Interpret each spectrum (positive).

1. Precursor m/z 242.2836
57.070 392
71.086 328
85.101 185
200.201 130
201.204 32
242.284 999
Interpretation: Assigned ions: 85.101 C6H13+, 71.086 C5H11+, 57.070 C4H9+. Ion formula C16H36N+; adduct and structure open. (p = 1.00). It comes off at 327 s.

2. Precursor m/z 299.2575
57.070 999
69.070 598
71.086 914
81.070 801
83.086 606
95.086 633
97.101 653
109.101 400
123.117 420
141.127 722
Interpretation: Ion C18H35O3+, likely [M+H]+ of C18H34O3; structure open. (p = 0.83). It comes off at 327 s.
Chance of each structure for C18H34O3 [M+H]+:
9-Oxooctadecanoic acid, CCCCCCCCCC(=O)CCCCCCCC(=O)O, p=46%
10-Oxooctadecanoic acid, CCCCCCCCC(=O)CCCCCCCCC(=O)O, p=5%
FA 18:1+1O, CCCCCCCCC1OC1CCCCCCCC(=O)O, p=4%
none of these, p=45%

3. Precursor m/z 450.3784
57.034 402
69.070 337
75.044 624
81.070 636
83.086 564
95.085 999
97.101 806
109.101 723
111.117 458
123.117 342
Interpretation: Ion C24H52NO6+, likely [M+NH4]+ of C24H48O6; structure open. (p = 0.96). It comes off at 328 s.

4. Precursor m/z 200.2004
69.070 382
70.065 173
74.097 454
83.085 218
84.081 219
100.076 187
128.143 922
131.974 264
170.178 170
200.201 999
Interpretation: Assigned ions: 128.143 C8H18N+, 74.097 C4H12N+, 69.070 C5H9+. Ion C12H26NO+, likely [M+H]+ of C12H25NO; structure open. (p = 0.95). It comes off at 328 s.

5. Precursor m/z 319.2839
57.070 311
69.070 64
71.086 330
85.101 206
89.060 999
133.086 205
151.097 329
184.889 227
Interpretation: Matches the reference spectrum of Triethylene Glycol Monododecyl Ether. Formula C18H38O4, ion [M+H]+, structure CCCCCCCCCCCCOCCOCCOCCO. Chain, branch and double-bond positions are not determined. It comes off at 330 s.

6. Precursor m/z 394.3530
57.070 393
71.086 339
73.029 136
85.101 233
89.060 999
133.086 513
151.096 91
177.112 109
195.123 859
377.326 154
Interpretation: Ion C21H48NO5+, likely [M+NH4]+ of C21H44O5; structure open. Class: Organooxygen compounds. (p = 0.99). It comes off at 332 s.
Chance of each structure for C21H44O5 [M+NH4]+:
2-[2-[2-(2-tridecoxyethoxy)ethoxy]ethoxy]ethanol, CCCCCCCCCCCCCOCCOCCOCCOCCO, p=30%
2-[2-[2-[2-(11-methyldodecoxy)ethoxy]ethoxy]ethoxy]ethanol, CC(C)CCCCCCCCCCOCCOCCOCCOCCO, p=5%
none of these, p=65%

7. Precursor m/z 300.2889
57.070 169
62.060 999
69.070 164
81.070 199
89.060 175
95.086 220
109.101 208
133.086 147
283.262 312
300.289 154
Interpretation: [M+H]+ of NAE 16:0, C18H37NO2 (rule-based lipid annotation). It comes off at 332 s.

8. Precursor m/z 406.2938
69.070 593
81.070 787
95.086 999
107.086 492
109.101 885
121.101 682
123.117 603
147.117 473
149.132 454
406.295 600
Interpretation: Assigned ions: 109.101 C8H13+, 95.086 C7H11+. Ion formula C24H40NO4+; adduct and structure open. (p = 0.97). It comes off at 334 s.

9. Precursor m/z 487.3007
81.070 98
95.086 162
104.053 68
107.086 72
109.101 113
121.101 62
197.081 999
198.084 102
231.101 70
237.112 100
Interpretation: Peaks explained: 197.081 C10H13O4+, 95.086 C7H11+. Ion formula C29H43O6+; adduct and structure open. Class: Prenol lipids. (p = 1.00). It comes off at 336 s.

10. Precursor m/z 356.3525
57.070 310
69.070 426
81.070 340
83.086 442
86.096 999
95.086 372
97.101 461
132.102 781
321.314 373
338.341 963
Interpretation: Ion C22H46NO2+, likely [M+H]+ of C22H45NO2; structure open. (p = 0.73). It comes off at 337 s.

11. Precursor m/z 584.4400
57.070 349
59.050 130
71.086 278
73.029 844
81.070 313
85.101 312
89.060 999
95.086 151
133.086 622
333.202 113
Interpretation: Ion C29H62NO10+, likely [M+NH4]+ of C29H58O10; structure open. Class: Carboxylic acids and derivatives. (p = 0.94). It comes off at 337 s.
Chance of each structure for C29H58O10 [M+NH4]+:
CCCCCCCCCCCC1OCC(COCCOCCOCCOCCOCCOCCOCCO)O1, p=7%
CCCCCCCCCCCCOCCOCCOCCOCCOCCOCCOCCOCCOC=O (in silico), p=6%
CCCCCCCCCCOCCOCCOCCOCCOCCOCCOCCOCCC(=O)OCC, p=4%
none of these, p=83%

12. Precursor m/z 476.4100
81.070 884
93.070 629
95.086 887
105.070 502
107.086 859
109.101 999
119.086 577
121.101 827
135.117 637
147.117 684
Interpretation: Ion C30H54NO3+, likely [M+NH4]+ of C30H50O3; structure open. Class: Prenol lipids. (p = 0.95). It comes off at 338 s.

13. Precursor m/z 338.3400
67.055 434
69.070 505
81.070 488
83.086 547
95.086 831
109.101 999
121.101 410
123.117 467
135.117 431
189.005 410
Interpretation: C22H43NO, [M+H]+: FA 22:1 amide or an isomer (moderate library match). Possibly an in-source product of scan 10. It comes off at 339 s.

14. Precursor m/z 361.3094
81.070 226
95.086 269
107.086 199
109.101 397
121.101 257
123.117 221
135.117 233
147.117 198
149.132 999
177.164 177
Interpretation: Fragments: 149.132 C11H17+, 109.101 C8H13+, 95.086 C7H11+. Ion formula C24H41O2+; adduct and structure open. (p = 0.99). It comes off at 340 s.

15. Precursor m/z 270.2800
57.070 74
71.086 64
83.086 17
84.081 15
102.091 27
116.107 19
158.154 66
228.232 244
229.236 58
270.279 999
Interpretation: Ion C17H36NO+, likely [M+H]+ of C17H35NO; structure open. (p = 0.98). It comes off at 341 s.

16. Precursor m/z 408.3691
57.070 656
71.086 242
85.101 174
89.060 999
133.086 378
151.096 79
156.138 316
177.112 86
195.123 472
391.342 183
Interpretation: Ion formula C22H50NO5+; adduct and structure open. Class: Organooxygen compounds. (p = 0.99). It comes off at 342 s.

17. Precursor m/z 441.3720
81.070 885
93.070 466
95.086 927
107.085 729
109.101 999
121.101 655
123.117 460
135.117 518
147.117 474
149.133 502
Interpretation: Ion formula C30H49O2+; adduct and structure open. Class: Prenol lipids. (p = 1.00). It comes off at 342 s.
Chance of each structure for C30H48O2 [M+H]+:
allobetulone, CC1(C)CCC23CCC4(C)C(CCC5C6(C)CCC(=O)C(C)(C)C6CCC54C)C2C1OC3, p=8%
Betulinaldehyde, C=C(C)C1CCC2(C=O)CCC3(C)C(CCC4C5(C)CCC(O)C(C)(C)C5CCC43C)C12, p=4%
CC1(C)CCC23CCC4(C)C(CCC5C6(C)C(=O)CCC(C)(C)C6CCC54C)C2C1OC3, p=4%
C=C(C=O)C1CCC2(C)CCC3(C)C(CCC4C5(C)CCC(O)C(C)(C)C5CCC43C)C12, p=3%
none of these, p=81%

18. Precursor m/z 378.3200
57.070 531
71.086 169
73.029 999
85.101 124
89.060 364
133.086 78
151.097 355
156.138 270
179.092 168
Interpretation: Main product ions: 73.029 C3H5O2+, 57.070 C4H9+. Ion formula C20H44NO5+; adduct and structure open. (p = 0.99). It comes off at 344 s.

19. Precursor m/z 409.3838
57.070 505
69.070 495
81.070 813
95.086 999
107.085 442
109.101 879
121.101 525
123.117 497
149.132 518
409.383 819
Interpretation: Ion formula C30H49+; adduct and structure open. (p = 1.00). It comes off at 345 s.

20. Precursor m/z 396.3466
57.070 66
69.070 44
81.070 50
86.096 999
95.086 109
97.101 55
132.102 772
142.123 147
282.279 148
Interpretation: Ion C24H46NO3+, likely [M+H]+ of C24H45NO3; structure open. Class: Carboxylic acids and derivatives. (p = 0.94). It comes off at 346 s.

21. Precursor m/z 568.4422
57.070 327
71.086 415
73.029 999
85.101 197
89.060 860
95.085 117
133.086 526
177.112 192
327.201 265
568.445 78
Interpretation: Ion C29H62NO9+, likely [M+NH4]+ of C29H58O9; structure open. Class: Carboxylic acids and derivatives. (p = 0.97). It comes off at 347 s.

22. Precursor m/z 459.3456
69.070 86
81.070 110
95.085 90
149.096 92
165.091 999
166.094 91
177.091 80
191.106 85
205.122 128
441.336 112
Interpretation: Assigned ions: 205.122 C13H17O2+, 165.091 C10H13O2+. Ion formula C29H47O4+; adduct and structure open. Class: Prenol lipids. (p = 1.00). It comes off at 347 s.

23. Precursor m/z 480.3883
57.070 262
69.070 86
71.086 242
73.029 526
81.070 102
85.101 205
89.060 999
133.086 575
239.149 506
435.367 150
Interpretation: Ion C25H54NO7+, likely [M+NH4]+ of C25H50O7; structure open. Class: Carboxylic acids and derivatives. (p = 0.92). It comes off at 347 s.
Chance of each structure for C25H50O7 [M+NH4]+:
CCCCCCCCCCCCCCOCCOCCOCCOCCOCCOC=O (in silico), p=11%
CCCCCCCCCCCCCOCCOCCOCCOCCOCCOC(C)=O, p=5%
none of these, p=84%

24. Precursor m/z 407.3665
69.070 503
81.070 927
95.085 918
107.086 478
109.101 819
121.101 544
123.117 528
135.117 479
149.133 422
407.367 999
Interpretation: Fragments: 121.101 C9H13+, 109.101 C8H13+, 95.085 C7H11+, 81.070 C6H9+. Ion formula C30H47+; adduct and structure open. (p = 0.97). It comes off at 348 s.

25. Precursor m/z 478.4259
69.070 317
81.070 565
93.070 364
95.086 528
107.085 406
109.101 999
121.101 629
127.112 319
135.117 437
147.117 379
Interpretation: Ion C30H56NO3+, likely [M+NH4]+ of C30H52O3; structure open. (p = 0.97). It comes off at 350 s.
Chance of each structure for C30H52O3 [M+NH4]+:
Protopanaxadiol, CC(C)=CCCC(C)(O)C1CCC2(C)C1C(O)CC1C3(C)CCC(O)C(C)(C)C3CCC12C, p=17%
Cycloartane-3,24,25-triol, CC(CCC(O)C(C)(C)O)C1CCC2(C)C3CCC4C(C)(C)C(O)CCC45CC35CCC12C, p=6%
CC(=CCCC=C(C)CCC1C2(C)CCC(O2)C1(C)C)CCC=C(C)CCC(O)C(C)(C)O, p=4%
Panaxadiol, CC1(C)CCCC(C)(C2CCC3(C)C2C(O)CC2C4(C)CCC(O)C(C)(C)C4CCC23C)O1, p=4%
none of these, p=69%

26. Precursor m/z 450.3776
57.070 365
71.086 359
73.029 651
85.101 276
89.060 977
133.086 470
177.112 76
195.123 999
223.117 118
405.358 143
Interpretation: Fragment formulas: 195.123 C8H19O5+, 73.029 C3H5O2+, 57.070 C4H9+. Ion C24H52NO6+, likely [M+NH4]+ of C24H48O6; structure open. Class: Carboxylic acids and derivatives. (p = 0.98). It comes off at 352 s.
Chance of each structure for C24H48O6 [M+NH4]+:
CCCCCCCCCCCCCCCOCCOCCOCCOCCOC=O (in silico), p=20%
none of these, p=80%

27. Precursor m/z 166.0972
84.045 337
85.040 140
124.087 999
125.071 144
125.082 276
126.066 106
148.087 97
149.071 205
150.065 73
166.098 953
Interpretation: Ion formula C8H12N3O+; adduct and structure open. (p = 1.00). It comes off at 354 s.

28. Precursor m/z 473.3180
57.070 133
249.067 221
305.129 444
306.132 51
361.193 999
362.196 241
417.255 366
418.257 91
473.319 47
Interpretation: Assigned ions: 417.255 C25H38O3P+, 361.193 C21H30O3P+, 305.129 C17H22O3P+, 249.067 C13H14O3P+. Ion C29H46O3P+, likely [M+H]+ of C29H45O3P; structure open. Class: Benzene and substituted derivatives. (p = 0.94). It comes off at 357 s.
Chance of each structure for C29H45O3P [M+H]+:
CC(C)(C)c1ccc(OP(C)(=O)Oc2ccc(C(C)(C)C)cc2C(C)(C)C)c(C(C)(C)C)c1, p=25%
bis(2,4-ditert-butylphenyl) methyl phosphite, COP(Oc1ccc(C(C)(C)C)cc1C(C)(C)C)Oc1ccc(C(C)(C)C)cc1C(C)(C)C, p=14%
Cc1cc(C(C)(C)C)c(OP(O)Oc2ccc(C(C)(C)C)cc2C(C)(C)C)c(C(C)(C)C)c1, p=11%
none of these, p=50%

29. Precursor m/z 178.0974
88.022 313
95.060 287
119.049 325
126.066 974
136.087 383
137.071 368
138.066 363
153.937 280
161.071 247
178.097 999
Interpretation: Ion formula C9H12N3O+; adduct and structure open. (p = 0.92). It comes off at 359 s.

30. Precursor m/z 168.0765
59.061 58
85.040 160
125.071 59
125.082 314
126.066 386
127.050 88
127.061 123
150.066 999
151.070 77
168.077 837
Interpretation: Ion C7H10N3O2+, likely [M+H]+ of C7H9N3O2; structure open. (p = 0.94). It comes off at 364 s.
Chance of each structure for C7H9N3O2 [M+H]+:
N-(6-methoxypyrimidin-4-yl)acetamide, COc1cc(NC(C)=O)ncn1, p=6%
CC(=O)c1c(N)nc(C)[nH]c1=O (in silico), p=4%
N-(2-methyl-6-oxo-1H-pyrimidin-4-yl)acetamide, CC(=O)Nc1cc(=O)[nH]c(C)n1 (in silico), p=3%
none of these, p=87%

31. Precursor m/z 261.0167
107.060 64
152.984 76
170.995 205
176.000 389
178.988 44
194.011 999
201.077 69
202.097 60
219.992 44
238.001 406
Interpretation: Unknown. It comes off at 365 s.

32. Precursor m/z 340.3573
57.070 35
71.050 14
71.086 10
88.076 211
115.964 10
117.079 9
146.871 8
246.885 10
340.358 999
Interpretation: Ion C22H46NO+, likely [M+H]+ of C22H45NO; structure open. (p = 0.98). It comes off at 369 s.
Chance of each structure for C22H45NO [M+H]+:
N-octadecylbutanamide, CCCCCCCCCCCCCCCCCCNC(=O)CCC, p=47%
2-methyl-N-octadecylpropanamide, CCCCCCCCCCCCCCCCCCNC(=O)C(C)C, p=4%
none of these, p=49%

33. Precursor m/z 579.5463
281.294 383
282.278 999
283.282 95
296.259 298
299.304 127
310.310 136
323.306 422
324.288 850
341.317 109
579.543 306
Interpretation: Peaks explained: 324.288 C20H38NO2+, 323.306 C20H39N2O+, 310.310 C20H40NO+, 296.259 C18H34NO2+, 282.278 C18H36NO+, 281.294 C18H37N2+. Ion C36H71N2O3+, likely [M+H]+ of C36H70N2O3; structure open. Class: Fatty Acyls. (p = 0.95). It comes off at 390 s.
Chance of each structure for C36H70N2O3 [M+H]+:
CCCCCCCCCCCCCCCC(=O)NCCN(C(C)=O)C(=O)CCCCCCCCCCCCCCC (in silico), p=22%
none of these, p=78%

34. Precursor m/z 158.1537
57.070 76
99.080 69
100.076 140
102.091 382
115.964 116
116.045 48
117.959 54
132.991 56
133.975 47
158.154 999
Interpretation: Ion C9H20NO+, likely [M+H]+ of C9H19NO; structure open. (p = 0.93). It comes off at 399 s.

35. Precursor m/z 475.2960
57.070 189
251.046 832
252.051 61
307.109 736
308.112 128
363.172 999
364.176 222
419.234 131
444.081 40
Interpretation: Ion C28H44O4P+, likely [M+H]+ of C28H43O4P; structure open. Class: Organic phosphoric acids and derivatives. (p = 0.90). It comes off at 407 s.
Chance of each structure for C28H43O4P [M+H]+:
bis(2,4-ditert-butylphenyl) hydrogen phosphate, CC(C)(C)c1ccc(OP(=O)(O)Oc2ccc(C(C)(C)C)cc2C(C)(C)C)c(C(C)(C)C)c1, p=30%
bis(2,6-ditert-butylphenyl) hydrogen phosphate, CC(C)(C)c1cccc(C(C)(C)C)c1OP(=O)(O)Oc1c(C(C)(C)C)cccc1C(C)(C)C, p=7%
CC(C)(C)CC(C)(C)c1ccc(OP(=O)(O)Oc2ccc(C(C)(C)CC(C)(C)C)cc2)cc1, p=4%
bis(3,5-ditert-butylphenyl) hydrogen phosphate, CC(C)(C)c1cc(OP(=O)(O)Oc2cc(C(C)(C)C)cc(C(C)(C)C)c2)cc(C(C)(C)C)c1, p=3%
none of these, p=56%

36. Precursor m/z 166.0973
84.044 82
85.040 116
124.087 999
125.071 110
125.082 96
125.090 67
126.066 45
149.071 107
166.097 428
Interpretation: Ion formula C8H12N3O+; adduct and structure open. (p = 0.99). It comes off at 421 s.

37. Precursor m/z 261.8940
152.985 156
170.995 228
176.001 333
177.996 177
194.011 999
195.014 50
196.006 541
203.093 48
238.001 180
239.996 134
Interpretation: No confident match or formula. It comes off at 427 s.

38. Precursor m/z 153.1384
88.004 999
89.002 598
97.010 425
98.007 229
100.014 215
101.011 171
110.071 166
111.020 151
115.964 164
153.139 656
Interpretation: No annotation. It comes off at 429 s.

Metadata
Sample origin: Mus musculus
Mass spectrometer: Q Exactive
Preparation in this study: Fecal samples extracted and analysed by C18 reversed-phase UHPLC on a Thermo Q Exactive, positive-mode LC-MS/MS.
Method: C18 RP UHPLC, Q Exactive, positive mode
Latitude and longitude as deposited: 42.06 N, 87.67 W
Medium: high-fat diet
Time: before sleep disruption
Strain: C57BL/6N
Material: feces
Treatment: control (no sleep disruption)
Title: ONR MouseStudy
Tags: Sleep Disruption
